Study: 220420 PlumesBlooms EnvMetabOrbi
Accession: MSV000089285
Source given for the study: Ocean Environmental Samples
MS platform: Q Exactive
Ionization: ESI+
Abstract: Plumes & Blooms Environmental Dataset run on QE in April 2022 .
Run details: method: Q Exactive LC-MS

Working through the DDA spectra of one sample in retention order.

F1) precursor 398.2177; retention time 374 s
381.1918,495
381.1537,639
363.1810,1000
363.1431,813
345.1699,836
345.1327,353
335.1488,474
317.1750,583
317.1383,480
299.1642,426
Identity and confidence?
Ion C20H32NO7+, likely [M+NH4]+ of C20H28O7; structure open. (p = 0.99).
Assigned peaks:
  299.1642 = C19H23O3+ (CH9NO4 lost)
  317.1383 = C18H21O5+ (C2H11NO2 lost)
  317.1750 = C19H25O4+ (CH7NO3 lost)
  335.1488 = C18H23O6+ (C2H9NO lost)
  345.1699 = C20H25O5+ (2 H2O + NH3 lost)
  363.1810 = C20H27O6+ (H2O + NH3 lost)
  381.1918 = C20H29O7+ (NH3 lost)

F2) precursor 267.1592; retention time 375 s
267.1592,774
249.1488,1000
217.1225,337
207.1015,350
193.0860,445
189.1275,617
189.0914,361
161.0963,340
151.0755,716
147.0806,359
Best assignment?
Composition C15H23O4+; not identified further. (p = 1.00).
Assigned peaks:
  147.0806 = C10H11O+ (C5H12O3 lost)
  151.0755 = C9H11O2+ (C6H12O2 lost)
  161.0963 = C11H13O+ (C4H10O3 lost)
  189.0914 = C12H13O2+ (C3H10O2 lost)
  189.1275 = C13H17O+ (C2H6O3 lost)
  193.0860 = C11H13O3+ (C4H10O lost)
  207.1015 = C12H15O3+ (C3H8O lost)
  217.1225 = C14H17O2+ (CH6O2 lost)
  249.1488 = C15H21O3+ (H2O lost)
  267.1592 = precursor

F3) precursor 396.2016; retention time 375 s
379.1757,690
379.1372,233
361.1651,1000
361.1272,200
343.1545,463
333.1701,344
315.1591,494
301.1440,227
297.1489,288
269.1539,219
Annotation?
Ion C20H30NO7+, likely [M+NH4]+ of C20H26O7; structure open. (p = 0.99).
Assigned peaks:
  269.1539 = C18H21O2+ (C2H9NO5 lost)
  297.1489 = C19H21O3+ (CH9NO4 lost)
  301.1440 = C18H21O4+ (C2H9NO3 lost)
  315.1591 = C19H23O4+ (CH7NO3 lost)
  333.1701 = C19H25O5+ (CH5NO2 lost)
  343.1545 = C20H23O5+ (2 H2O + NH3 lost)
  361.1651 = C20H25O6+ (H2O + NH3 lost)
  379.1757 = C20H27O7+ (NH3 lost)

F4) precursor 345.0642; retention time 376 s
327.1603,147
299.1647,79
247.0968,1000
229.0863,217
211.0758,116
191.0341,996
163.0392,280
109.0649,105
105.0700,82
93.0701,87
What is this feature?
Ion C14H17O8S+, likely [M+H]+ of C14H16O8S; structure open. (p = 0.90).
Assigned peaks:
  93.0701 = C7H9+
  105.0700 = C8H9+
  109.0649 = C7H9O+
  163.0392 = C9H7O3+ (C5H10O5S lost)
  191.0341 = C10H7O4+ (C4H10O4S lost)
  247.0968 = C14H15O4+ (H2O4S lost)

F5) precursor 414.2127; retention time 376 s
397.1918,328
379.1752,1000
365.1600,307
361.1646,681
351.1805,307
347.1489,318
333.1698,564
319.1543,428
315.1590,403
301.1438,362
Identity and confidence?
Ion C20H32NO8+, likely [M+NH4]+ of C20H28O8; structure open. (p = 0.98).
Assigned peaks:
  301.1438 = C18H21O4+ (C2H11NO4 lost)
  315.1590 = C19H23O4+ (CH9NO4 lost)
  319.1543 = C18H23O5+ (C2H9NO3 lost)
  333.1698 = C19H25O5+ (CH7NO3 lost)
  347.1489 = C19H23O6+ (CH9NO2 lost)
  351.1805 = C19H27O6+ (CH5NO2 lost)
  361.1646 = C20H25O6+ (2 H2O + NH3 lost)
  365.1600 = C19H25O7+ (CH7NO lost)
  379.1752 = C20H27O7+ (H2O + NH3 lost)
